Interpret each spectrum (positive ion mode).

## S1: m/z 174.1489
100.0761=999 <C5H10NO+ (C4H10O lost)>
101.0601=509 <C5H9O2+ (C4H11N lost)>
174.1488=466 <C9H20NO2+ (precursor)>
156.1384=150 <C9H18NO+ (H2O lost)>
74.0971=112 <C4H12N+>
114.0917=67 <C6H12NO+ (C3H8O lost)>
156.1021=40
128.1074=31
86.0969=26
87.0446=24
Result: C9H20NO2+; most likely C9H19NO2 as [M+H]+. No structure assigned. tR 3.0 min. Collision energy 35.

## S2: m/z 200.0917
116.0709=999 <C5H10NO2+ (C4H4O2 lost)>
70.0658=732 <C4H8N+>
154.0862=139 <C8H12NO2+ (CH2O2 lost)>
200.0914=127 <C9H14NO4+ (precursor)>
85.0290=98 <C4H5O2+>
182.0820=46 <C9H12NO3+ (H2O lost)>
117.9597=35
Result: C9H14NO4+; most likely C9H13NO4 as [M+H]+. No structure assigned. Class: Carboxylic acids and derivatives. tR 3.0 min. Collision energy 35.
Ranked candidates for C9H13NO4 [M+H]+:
  1-(3-oxobutanoyl)pyrrolidine-2-carboxylic acid, CC(=O)CC(=O)N1CCCC1C(=O)O (in silico) (0.14)
  1-(4-oxobutanoyl)pyrrolidine-2-carboxylic acid, O=CCCC(=O)N1CCCC1C(=O)O (0.06)
  (2-oxo-2-pyrrolidin-2-ylacetyl) propanoate, CCC(=O)OC(=O)C(=O)C1CCCN1 (0.06)
  none of these (0.74)

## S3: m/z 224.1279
180.1020=999 <C10H14NO2+ (C2H4O lost)>
224.1276=417 <C12H18NO3+ (precursor)>
162.0912=122 <C10H12NO+ (C2H6O2 lost)>
122.0969=35
Result: Ion formula probably C12H18NO3+. tR 3.0 min. Collision energy 35.

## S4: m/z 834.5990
184.0734=999 <C5H15NO4P+>
86.0970=139 <C5H12N+>
125.0000=64 <C2H6O4P+>
60.0815=26
185.0768=24
Result: Fragments are those of a phosphatidylcholine. Mass fits PC 40:6, C48H84NO8P, as [M+H]+. Sum composition; the individual chains are not resolved. tR 3.2 min. Collision energy 35.

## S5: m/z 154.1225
154.1226=999 <C9H16NO+ (precursor)>
122.0966=239 <C8H12N+ (CH4O lost)>
96.0812=156 <C6H10N+ (C3H6O lost)>
79.0548=76 <C6H7+ (C3H9NO lost)>
81.0704=70 <C6H9+ (C3H7NO lost)>
95.0860=68 <C7H11+ (C2H5NO lost)>
81.0579=61
94.0656=52 <C6H8N+ (C3H8O lost)>
58.0660=48 <C3H8N+ (C6H8O lost)>
74.0608=39 <C3H8NO+ (C6H8 lost)>
67.0549=35 <C5H7+ (C4H9NO lost)>
137.1197=35
82.0657=35 <C5H8N+ (C4H8O lost)>
112.0761=33 <C6H10NO+ (C3H6 lost)>
108.0810=31 <C7H10N+ (C2H6O lost)>
112.0509=31
59.0736=30
136.1120=28 <C9H14N+ (H2O lost)>
114.0917=26 <C6H12NO+ (C3H4 lost)>
109.1013=24 <C8H13+ (CH3NO lost)>
69.0705=23 <C5H9+ (C4H7NO lost)>
68.0502=23 <C4H6N+ (C5H10O lost)>
98.0606=23 <C5H8NO+ (C4H8 lost)>
136.0758=20
97.0652=19 <C6H9O+ (C3H7N lost)>
70.0658=19 <C4H8N+ (C5H8O lost)>
109.0890=18
93.0704=17 <C7H9+ (C2H7NO lost)>
Result: Composition C9H16NO+; not identified further. tR 3.2 min. Collision energy 35.

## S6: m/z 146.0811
146.0812=999 <C6H12NO3+ (precursor)>
86.0970=806
100.0761=757 <C5H10NO+ (CH2O2 lost)>
100.1124=74
123.9647=26
128.0709=25
72.0814=17
Result: C6H12NO3+; most likely C6H11NO3 as [M+H]+. No structure assigned. Class: Carboxylic acids and derivatives. tR 3.2 min. Collision energy 35.

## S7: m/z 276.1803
85.0289=999 <C4H5O2+>
276.1803=324 <C13H26NO5+ (precursor)>
115.0756=299 <C6H11O2+>
69.0706=129 <C5H9+>
60.0815=112 <C3H10N+>
230.1391=107 <C11H20NO4+ (C2H6O lost)>
199.0963=101 <C10H15O4+ (C3H11NO lost)>
145.0496=95 <C6H9O4+>
171.1017=88 <C9H15O3+>
97.0652=66 <C6H9O+>
103.0393=65 <C4H7O3+>
144.1020=64 <C7H14NO2+>
258.1337=56
217.1072=47 <C10H17O5+ (C3H9N lost)>
86.0970=40
111.0806=35
212.1285=32
88.0398=26
153.0908=26
234.1853=23
132.1019=23
Result: CAR 6:0;O, C13H25NO5, [M+H]+; acylcarnitine by its class-specific fragments. Only the carbons, unsaturation and extra oxygens of the chain are known. tR 3.2 min. Collision energy 35.

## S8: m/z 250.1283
88.0762=999 <C4H10NO+>
85.0290=217 <C4H5O2+>
250.1281=191 <C10H20NO6+ (precursor)>
232.1179=108 <C10H18NO5+ (H2O lost)>
130.0864=86 <C6H12NO2+>
127.0392=69 <C6H7O3+>
97.0289=51 <C5H5O2+>
136.0618=39
214.1072=33
145.0498=32
100.0761=29
69.0340=28
109.0288=26
Result: C10H20NO6+; most likely C10H19NO6 as [M+H]+. No structure assigned. tR 3.2 min. Collision energy 35.
Ranked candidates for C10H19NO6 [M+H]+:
  2-(hydroxymethyl)-6-morpholin-4-yloxane-3,4,5-triol, OCC1OC(N2CCOCC2)C(O)C(O)C1O (0.09)
  N-[3,4,5-trihydroxy-6-(hydroxymethyl)oxan-2-yl]butanamide, CCCC(=O)NC1OC(CO)C(O)C(O)C1O (0.03)
  none of these (0.88)

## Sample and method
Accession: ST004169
